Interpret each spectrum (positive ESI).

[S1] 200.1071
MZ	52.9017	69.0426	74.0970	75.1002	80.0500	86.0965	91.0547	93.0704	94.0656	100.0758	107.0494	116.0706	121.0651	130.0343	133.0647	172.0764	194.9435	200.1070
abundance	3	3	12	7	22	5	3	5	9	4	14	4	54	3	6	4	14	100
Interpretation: Ion formula C13H14NO+; adduct and structure open. tR 171 s.
Annotated peaks: 80.0500 C5H6N+; 91.0547 C7H7+; 93.0704 C7H9+; 94.0656 C6H8N+; 100.0758 C5H10NO+; 107.0494 C7H7O+ loss of C6H7N; 121.0651 C8H9O+ loss of C5H5N; 133.0647 C9H9O+ loss of C4H5N; 172.0764 C11H10NO+ loss of C2H4; 200.1070 C13H14NO+ precursor

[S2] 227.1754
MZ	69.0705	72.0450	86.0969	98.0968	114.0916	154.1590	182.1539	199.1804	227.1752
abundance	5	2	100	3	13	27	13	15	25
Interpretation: Ion formula C12H23N2O2+; adduct and structure open. Class: Carboxylic acids and derivatives. tR 171 s.
Annotated peaks: 69.0705 C5H9+; 86.0969 C5H12N+; 114.0916 C6H12NO+; 154.1590 C10H20N+ loss of C2H3NO2; 182.1539 C11H20NO+ loss of CH3NO; 199.1804 C11H23N2O+ loss of CO; 227.1752 C12H23N2O2+ precursor

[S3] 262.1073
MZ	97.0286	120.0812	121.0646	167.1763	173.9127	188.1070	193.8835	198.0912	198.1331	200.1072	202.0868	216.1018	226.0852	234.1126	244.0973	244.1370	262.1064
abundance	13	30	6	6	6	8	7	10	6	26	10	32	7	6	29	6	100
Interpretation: Ion C14H16NO4+, likely [M+H]+ of C14H15NO4; structure open. tR 172 s.
Annotated peaks: 97.0286 C5H5O2+; 120.0812 C8H10N+; 121.0646 C8H9O+; 188.1070 C12H14NO+ loss of C2H2O3; 198.0912 C13H12NO+ loss of CH2O2 + H2O; 200.1072 C13H14NO+ loss of CH2O3; 202.0868 C12H12NO2+ loss of C2H4O2; 216.1018 C13H14NO2+ loss of CH2O2; 234.1126 C13H16NO3+ loss of CO; 244.0973 C14H14NO3+ loss of H2O; 262.1064 C14H16NO4+ precursor

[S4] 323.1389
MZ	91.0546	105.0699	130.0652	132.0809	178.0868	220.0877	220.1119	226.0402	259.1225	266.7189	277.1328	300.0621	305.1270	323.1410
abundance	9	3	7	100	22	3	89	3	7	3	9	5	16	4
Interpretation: Ion C19H19N2O3+, likely [M+H]+ of C19H18N2O3; structure open. tR 172 s.
Structure candidates for C19H18N2O3 [M+H]+, most likely first: 19% O=C(CNC(Cc1ccccc1)C(=O)O)c1c[nH]c2ccccc12 (in silico); 81% not listed
Annotated peaks: 91.0546 C7H7+; 130.0652 C9H8N+; 132.0809 C9H10N+; 178.0868 C10H12NO2+; 220.1119 C16H14N+; 323.1410 C19H19N2O3+ precursor

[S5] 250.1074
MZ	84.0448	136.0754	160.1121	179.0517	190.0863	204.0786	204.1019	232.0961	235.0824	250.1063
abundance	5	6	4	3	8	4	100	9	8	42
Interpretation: Ion C13H16NO4+, likely [M+H]+ of C13H15NO4; structure open. Class: Carboxylic acids and derivatives. tR 172 s.
Annotated peaks: 84.0448 C4H6NO+; 136.0754 C8H10NO+; 190.0863 C11H12NO2+ loss of C2H4O2; 204.1019 C12H14NO2+ loss of CH2O2; 250.1063 C13H16NO4+ precursor

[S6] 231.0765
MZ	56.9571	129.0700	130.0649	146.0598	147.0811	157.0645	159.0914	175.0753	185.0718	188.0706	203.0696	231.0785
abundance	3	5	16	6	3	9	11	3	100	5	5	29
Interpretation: Ion formula C12H11N2O3+; adduct and structure open. tR 173 s.
Annotated peaks: 129.0700 C10H9+; 130.0649 C9H8N+; 146.0598 C9H8NO+ loss of C3H3NO2; 157.0645 C11H9O+ loss of CH2N2O2; 159.0914 C10H11N2+ loss of C2O3; 185.0718 C11H9N2O+ loss of CH2O2; 188.0706 C11H10NO2+ loss of HNCO; 231.0785 C12H11N2O3+ precursor

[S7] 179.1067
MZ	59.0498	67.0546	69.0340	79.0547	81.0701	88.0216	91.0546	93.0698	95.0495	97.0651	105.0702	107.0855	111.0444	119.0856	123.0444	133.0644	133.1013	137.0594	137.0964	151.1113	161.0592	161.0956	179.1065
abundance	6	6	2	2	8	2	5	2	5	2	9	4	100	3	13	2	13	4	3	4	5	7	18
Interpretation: Ion formula C11H15O2+; adduct and structure open. tR 174 s.
Annotated peaks: 59.0498 C3H7O+; 67.0546 C5H7+; 81.0701 C6H9+ loss of C5H6O2; 91.0546 C7H7+ loss of C4H8O2; 95.0495 C6H7O+ loss of C5H8O; 105.0702 C8H9+ loss of C3H6O2; 107.0855 C8H11+ loss of C3H4O2; 111.0444 C6H7O2+ loss of C5H8; 123.0444 C7H7O2+ loss of C4H8; 133.1013 C10H13+ loss of CH2O2; 137.0594 C8H9O2+ loss of C3H6; 161.0956 C11H13O+ loss of H2O; 179.1065 C11H15O2+ precursor

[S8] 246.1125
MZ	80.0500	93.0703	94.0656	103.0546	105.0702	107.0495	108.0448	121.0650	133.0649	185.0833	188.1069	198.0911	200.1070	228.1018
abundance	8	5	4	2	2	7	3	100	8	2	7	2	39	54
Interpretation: Ion formula C14H16NO3+; adduct and structure open. tR 174 s.
Annotated peaks: 80.0500 C5H6N+; 93.0703 C7H9+; 107.0495 C7H7O+; 121.0650 C8H9O+; 133.0649 C9H9O+; 188.1069 C12H14NO+ loss of C2H2O2; 200.1070 C13H14NO+ loss of CH2O2; 228.1018 C14H14NO2+ loss of H2O

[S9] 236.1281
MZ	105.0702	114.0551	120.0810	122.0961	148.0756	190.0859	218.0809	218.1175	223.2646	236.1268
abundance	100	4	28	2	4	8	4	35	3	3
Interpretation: Ion C13H18NO3+, likely [M+H]+ of C13H17NO3; structure open. tR 175 s.
Annotated peaks: 105.0702 C8H9+; 120.0810 C8H10N+; 190.0859 C11H12NO2+ loss of C2H6O; 218.1175 C13H16NO2+ loss of H2O; 236.1268 C13H18NO3+ precursor

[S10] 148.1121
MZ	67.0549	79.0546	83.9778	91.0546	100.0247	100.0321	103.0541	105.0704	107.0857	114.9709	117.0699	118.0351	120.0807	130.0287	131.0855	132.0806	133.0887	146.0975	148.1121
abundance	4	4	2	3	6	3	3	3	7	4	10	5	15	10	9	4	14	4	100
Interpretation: Ion formula C10H14N+; adduct and structure open. tR 179 s.
Annotated peaks: 67.0549 C5H7+ loss of C5H7N; 79.0546 C6H7+ loss of C4H7N; 91.0546 C7H7+ loss of C3H7N; 103.0541 C8H7+ loss of C2H7N; 105.0704 C8H9+ loss of C2H5N; 107.0857 C8H11+ loss of C2H3N; 117.0699 C9H9+ loss of CH5N; 120.0807 C8H10N+ loss of C2H4; 131.0855 C10H11+ loss of NH3; 132.0806 C9H10N+ loss of CH4; 148.1121 C10H14N+ precursor

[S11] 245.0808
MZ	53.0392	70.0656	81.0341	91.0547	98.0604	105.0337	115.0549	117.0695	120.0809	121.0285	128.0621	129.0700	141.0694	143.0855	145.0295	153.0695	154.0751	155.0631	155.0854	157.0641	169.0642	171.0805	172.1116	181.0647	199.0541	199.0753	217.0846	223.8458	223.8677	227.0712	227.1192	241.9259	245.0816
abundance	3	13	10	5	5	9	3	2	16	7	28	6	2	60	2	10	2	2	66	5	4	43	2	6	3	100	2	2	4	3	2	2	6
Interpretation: Best formula C14H12O4 as [M+H]+; not identified further. tR 179 s.
Annotated peaks: 81.0341 C5H5O+; 91.0547 C7H7+; 105.0337 C7H5O+; 121.0285 C7H5O2+; 128.0621 C10H8+•; 129.0700 C10H9+; 143.0855 C11H11+; 153.0695 C12H9+ loss of C2H4O4; 155.0854 C12H11+ loss of C2H2O4; 171.0805 C12H11O+ loss of C2H2O3; 181.0647 C13H9O+ loss of CH2O2 + H2O; 199.0753 C13H11O2+ loss of CH2O2; 245.0816 C14H13O4+ precursor

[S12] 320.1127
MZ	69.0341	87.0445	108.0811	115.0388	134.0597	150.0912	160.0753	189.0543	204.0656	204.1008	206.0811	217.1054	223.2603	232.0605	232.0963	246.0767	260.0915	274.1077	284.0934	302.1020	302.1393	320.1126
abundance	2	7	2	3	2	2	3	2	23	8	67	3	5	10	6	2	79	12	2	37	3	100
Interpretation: Ion C16H18NO6+, likely [M+H]+ of C16H17NO6; structure open. tR 180 s.
Annotated peaks: 87.0445 C4H7O2+; 204.0656 C11H10NO3+; 206.0811 C11H12NO3+; 232.0605 C12H10NO4+ loss of C4H8O2; 260.0915 C14H14NO4+ loss of C2H4O2; 274.1077 C15H16NO4+ loss of CH2O2; 302.1020 C16H16NO5+ loss of H2O; 320.1126 C16H18NO6+ precursor

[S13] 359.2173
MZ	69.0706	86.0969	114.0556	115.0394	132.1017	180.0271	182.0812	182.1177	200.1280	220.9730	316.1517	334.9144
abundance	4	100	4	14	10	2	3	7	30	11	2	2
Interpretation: Ion C17H31N2O6+, likely [M+H]+ of C17H30N2O6; structure open. tR 182 s.
Structure candidates for C17H30N2O6 [M+H]+, most likely first: 12% CCC(C)C(NC(=O)C(NC(=O)CCCC(=O)O)C(C)CC)C(=O)O (in silico); 88% not listed
Annotated peaks: 86.0969 C5H12N+; 114.0556 C5H8NO2+; 115.0394 C5H7O3+; 132.1017 C6H14NO2+; 182.1177 C10H16NO2+; 200.1280 C10H18NO3+

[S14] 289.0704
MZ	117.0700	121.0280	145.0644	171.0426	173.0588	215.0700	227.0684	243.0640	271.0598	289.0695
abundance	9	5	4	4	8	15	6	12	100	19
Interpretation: Ion C15H13O6+, likely [M+H]+ of C15H12O6; structure open. tR 182 s.
Annotated peaks: 117.0700 C9H9+; 121.0280 C7H5O2+; 215.0700 C13H11O3+ loss of C2H2O3; 271.0598 C15H11O5+ loss of H2O; 289.0695 C15H13O6+ precursor

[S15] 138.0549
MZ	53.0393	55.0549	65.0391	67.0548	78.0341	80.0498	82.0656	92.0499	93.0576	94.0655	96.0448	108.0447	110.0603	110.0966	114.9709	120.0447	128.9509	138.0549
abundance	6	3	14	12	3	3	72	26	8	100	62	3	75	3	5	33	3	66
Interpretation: Ion formula C7H8NO2+; adduct and structure open. Class: Pyridines and derivatives. tR 184 s.
Annotated peaks: 53.0393 C4H5+ loss of C3H3NO2; 65.0391 C5H5+ loss of C2H3NO2; 67.0548 C5H7+ loss of C2HNO2; 82.0656 C5H8N+ loss of C2O2; 92.0499 C6H6N+ loss of CH2O2; 94.0655 C6H8N+ loss of CO2; 96.0448 C5H6NO+ loss of C2H2O; 110.0603 C6H8NO+ loss of CO; 120.0447 C7H6NO+ loss of H2O; 138.0549 C7H8NO2+ precursor

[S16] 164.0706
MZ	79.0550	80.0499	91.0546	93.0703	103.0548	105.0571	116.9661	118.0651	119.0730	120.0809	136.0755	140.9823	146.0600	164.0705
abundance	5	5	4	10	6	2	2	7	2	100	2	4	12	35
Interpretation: Ion C9H10NO2+, likely [M+H]+ of C9H9NO2; structure open. tR 184 s.
Annotated peaks: 79.0550 C6H7+ loss of C3H3NO2; 80.0499 C5H6N+ loss of C4H4O2; 93.0703 C7H9+ loss of C2HNO2; 103.0548 C8H7+ loss of CH3NO2; 118.0651 C8H8N+ loss of CH2O2; 120.0809 C8H10N+ loss of CO2; 146.0600 C9H8NO+ loss of H2O; 164.0705 C9H10NO2+ precursor

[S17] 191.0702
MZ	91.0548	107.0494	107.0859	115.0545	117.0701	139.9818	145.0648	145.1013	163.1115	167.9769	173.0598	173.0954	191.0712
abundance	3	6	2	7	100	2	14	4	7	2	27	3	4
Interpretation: Ion formula C11H11O3+; adduct and structure open. tR 186 s.
Annotated peaks: 107.0494 C7H7O+ loss of C4H4O2; 115.0545 C9H7+ loss of C2H4O3; 117.0701 C9H9+ loss of C2H2O3; 145.0648 C10H9O+ loss of CH2O2; 173.0598 C11H9O2+ loss of H2O; 191.0712 C11H11O3+ precursor

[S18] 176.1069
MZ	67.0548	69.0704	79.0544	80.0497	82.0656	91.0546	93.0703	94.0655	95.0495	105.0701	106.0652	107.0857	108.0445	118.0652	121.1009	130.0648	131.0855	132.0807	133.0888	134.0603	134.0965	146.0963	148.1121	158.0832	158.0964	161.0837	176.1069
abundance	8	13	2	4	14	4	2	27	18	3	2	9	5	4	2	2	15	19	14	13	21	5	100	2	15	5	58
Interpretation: Ion formula C11H14NO+; adduct and structure open. tR 186 s.
Annotated peaks: 67.0548 C5H7+; 69.0704 C5H9+; 82.0656 C5H8N+ loss of C6H6O; 94.0655 C6H8N+ loss of C5H6O; 95.0495 C6H7O+ loss of C5H7N; 107.0857 C8H11+ loss of C3H3NO; 108.0445 C6H6NO+ loss of C5H8; 118.0652 C8H8N+ loss of C3H6O; 131.0855 C10H11+ loss of CH3NO; 132.0807 C9H10N+ loss of C2H4O; 134.0603 C8H8NO+ loss of C3H6; 134.0965 C9H12N+ loss of C2H2O; 146.0963 C10H12N+ loss of CH2O; 148.1121 C10H14N+ loss of CO; 158.0964 C11H12N+ loss of H2O; 176.1069 C11H14NO+ precursor

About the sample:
The study covers: Botrytis cinerea, Bacillus subtilis
MS platform: Q Exactive HF
Sample: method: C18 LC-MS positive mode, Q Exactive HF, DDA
Study: Botrytis-Bacillus - Interaction
